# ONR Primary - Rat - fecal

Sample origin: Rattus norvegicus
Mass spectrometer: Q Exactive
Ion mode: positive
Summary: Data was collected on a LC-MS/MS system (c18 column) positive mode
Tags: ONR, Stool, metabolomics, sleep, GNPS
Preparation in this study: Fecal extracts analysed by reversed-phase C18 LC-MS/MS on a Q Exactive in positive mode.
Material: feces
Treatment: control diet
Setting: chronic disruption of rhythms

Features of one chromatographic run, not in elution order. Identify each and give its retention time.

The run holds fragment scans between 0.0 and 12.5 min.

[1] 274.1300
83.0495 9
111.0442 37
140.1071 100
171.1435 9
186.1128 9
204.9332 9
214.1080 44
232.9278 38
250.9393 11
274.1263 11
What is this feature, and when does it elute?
Composition C12H20NO6+; not identified further. tR 2.8 min.
Annotated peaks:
  274.1263: precursor
  214.1080: C10H16NO4+ loss of C2H4O2
  186.1128: C9H16NO3+ loss of C3H4O3
  140.1071: C8H14NO+
  111.0442: C6H7O2+
  83.0495: C5H7O+

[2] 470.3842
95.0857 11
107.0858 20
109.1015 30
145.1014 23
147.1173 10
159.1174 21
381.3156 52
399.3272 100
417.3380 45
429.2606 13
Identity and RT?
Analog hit: trihydroxycholestanoic acid | CC(CCCC(C)C1CCC2C3C(O)CC4CC(O)CCC4(C)C3CC(O)C12C)C(=O)O | [M+NH4]+ | delta +2.0157 | +H2. Formula C27H48O5, [M+NH4]+. The formula is firmer than the structure. tR 5.0 min.
Annotated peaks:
  417.3380: C27H45O3+ loss of 2 H2O + NH3
  399.3272: C27H43O2+ loss of H9NO3
  381.3156: C27H41O+ loss of H11NO4
  159.1174: C12H15+
  147.1173: C11H15+
  145.1014: C11H13+
  109.1015: C8H13+
  107.0858: C8H11+
  95.0857: C7H11+

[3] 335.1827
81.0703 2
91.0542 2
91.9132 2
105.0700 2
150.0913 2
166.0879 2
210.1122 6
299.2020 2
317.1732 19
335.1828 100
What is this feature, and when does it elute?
Composition C17H28NaO5+; not identified further. tR 3.3 min.
Annotated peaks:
  335.1828: precursor
  317.1732: C17H26NaO4+ loss of H2O
  105.0700: C8H9+
  91.0542: C7H7+
  81.0703: C6H9+

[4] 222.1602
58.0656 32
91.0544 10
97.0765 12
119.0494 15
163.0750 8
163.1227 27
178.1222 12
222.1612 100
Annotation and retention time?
Ion formula probably C12H20N3O+. tR 2.0 min.
Annotated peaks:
  222.1612: precursor
  178.1222: C11H16NO+ loss of CH4N2
  163.1227: C10H15N2+ loss of C2H5NO
  119.0494: C8H7O+
  97.0765: C5H9N2+
  91.0544: C7H7+
  58.0656: C3H8N+

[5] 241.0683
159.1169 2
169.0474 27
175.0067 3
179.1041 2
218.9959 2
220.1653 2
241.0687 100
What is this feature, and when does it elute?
Ion C9H14NaO6+, likely [M+Na]+ of C9H14O6; structure open. tR 2.5 min.
Annotated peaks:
  241.0687: precursor
  169.0474: C6H10NaO4+ loss of C3H4O2

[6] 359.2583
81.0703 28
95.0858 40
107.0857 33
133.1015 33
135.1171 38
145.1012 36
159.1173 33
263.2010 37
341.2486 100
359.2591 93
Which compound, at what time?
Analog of 9-acetyl-17-hydroxy-10,14-dimethyl-20-oxahexacyclo[11.9.0.0<2,10>.0<4,9>.0<14, 19>.0<19,21>]docosane (CC(=O)C12CCCCC1CC1C3CC4OC45CC(O)CCC5(C)C3CCC12C); mass difference -28.0313, -C2H4. That gives C23H34O3 ([M+H]+). The scaffold is a hypothesis. tR 4.8 min.
Annotated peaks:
  359.2591: precursor
  341.2486: C23H33O2+ loss of H2O
  159.1173: C12H15+
  145.1012: C11H13+
  135.1171: C10H15+
  133.1015: C10H13+
  107.0857: C8H11+
  95.0858: C7H11+
  81.0703: C6H9+

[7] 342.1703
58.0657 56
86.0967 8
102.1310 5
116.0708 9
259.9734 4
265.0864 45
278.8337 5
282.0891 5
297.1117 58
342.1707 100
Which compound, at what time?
Composition C20H24NO4+; not identified further. Class: Aporphines. tR 2.6 min.
Annotated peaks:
  342.1707: precursor
  297.1117: C18H17O4+ loss of C2H7N
  265.0864: C17H13O3+ loss of C3H11NO
  116.0708: C5H10NO2+
  86.0967: C5H12N+
  58.0657: C3H8N+

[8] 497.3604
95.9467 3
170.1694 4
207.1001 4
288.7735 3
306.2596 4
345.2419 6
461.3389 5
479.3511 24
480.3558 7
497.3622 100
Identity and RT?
Ion C30H50NaO4+, likely [M+Na]+ of C30H50O4; structure open. Class: Prenol lipids. tR 7.2 min.
Annotated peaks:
  497.3622: precursor
  479.3511: C30H48NaO3+ loss of H2O
  207.1001: C10H16NaO3+
Possible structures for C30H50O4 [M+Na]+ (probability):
  Isoiridogermanal, CC(C)=CCCC(C)=CCC(O)C(C)=CCCC1(C)C(CCCO)C(=C(C)C=O)CCC1(C)O: 0.08
  CC(C)=CCCC(C)=CC(O)CC(C)=CCCC1(C)C(CCCO)C(=C(C)C=O)CCC1(C)O: 0.05
  none of these: 0.87

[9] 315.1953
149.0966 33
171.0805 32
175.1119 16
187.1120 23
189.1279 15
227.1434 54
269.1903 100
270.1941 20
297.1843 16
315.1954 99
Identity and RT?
Level 3: related to the [M+H-H2O]+ ion of 9-hydroxy-1,4a-dimethyl-7-propan-2-yl-2,3,4,9,10,10a-hexahydrophenanthrene-1-carboxylic acid, CC(C)c1ccc2c(c1)C(O)CC1C(C)(C(=O)O)CCCC21C, with +O (+15.9949 Da). Ion formula C20H27O3+. Treat the relationship as a lead only. tR 5.7 min.
Annotated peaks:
  315.1954: precursor
  297.1843: C20H25O2+ loss of H2O
  269.1903: C19H25O+ loss of CH2O2
  227.1434: C16H19O+ loss of C4H8O2
  189.1279: C13H17O+
  187.1120: C13H15O+
  175.1119: C12H15O+
  171.0805: C12H11O+
  149.0966: C10H13O+

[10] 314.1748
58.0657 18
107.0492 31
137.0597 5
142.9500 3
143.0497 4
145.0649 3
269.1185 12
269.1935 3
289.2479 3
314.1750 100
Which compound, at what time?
Formula C19H24NO3, ion [M]+. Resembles Lotusine (COc1cc2c(cc1O)CC[N+](C)(C)C2Cc1ccc(O)cc1) but not peak for peak; possibly an isomer. Ambiguous: Magnocurarine (COc1cc2c(cc1O)C(Cc1ccc(O)cc1)[N+](C)(C)CC2) fits too. tR 2.7 min.
Annotated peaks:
  314.1750: precursor
  269.1185: C17H17O3+ loss of C2H7N
  145.0649: C10H9O+
  143.0497: C10H7O+
  137.0597: C8H9O2+
  107.0492: C7H7O+
  58.0657: C3H8N+

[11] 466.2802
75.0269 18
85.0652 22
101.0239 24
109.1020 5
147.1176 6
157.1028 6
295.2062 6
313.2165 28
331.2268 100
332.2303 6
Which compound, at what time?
Ion C25H40NO7+, likely [M+NH4]+ of C25H36O7; structure open. Class: Steroids and steroid derivatives. tR 4.7 min.
Annotated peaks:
  331.2268: C21H31O3+
  313.2165: C21H29O2+
  147.1176: C11H15+
  109.1020: C8H13+
  101.0239: C4H5O3+
  85.0652: C5H9O+

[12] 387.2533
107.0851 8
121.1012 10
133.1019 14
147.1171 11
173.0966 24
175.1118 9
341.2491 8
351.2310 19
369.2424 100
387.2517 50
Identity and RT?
Level 3: related to the [M+H-H2O]+ ion of 12-Ketolithocholic acid, CC(CCC(=O)O)C1CCC2C3CCC4CC(O)CCC4(C)C3CC(=O)C12C, with +O -H2 (+13.9793 Da). Ion formula C24H35O4+. The scaffold is a hypothesis. tR 4.8 min.
Annotated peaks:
  387.2517: precursor
  369.2424: C24H33O3+ loss of H2O
  351.2310: C24H31O2+ loss of 2 H2O
  341.2491: C23H33O2+ loss of CH2O2
  175.1118: C12H15O+
  173.0966: C12H13O+
  147.1171: C11H15+
  133.1019: C10H13+
  121.1012: C9H13+
  107.0851: C8H11+

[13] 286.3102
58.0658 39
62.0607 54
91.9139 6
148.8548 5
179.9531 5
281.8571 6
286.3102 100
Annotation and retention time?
Composition C18H40NO+; not identified further. tR 6.9 min.
Annotated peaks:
  286.3102: precursor
  62.0607: C2H8NO+
  58.0658: C3H8N+
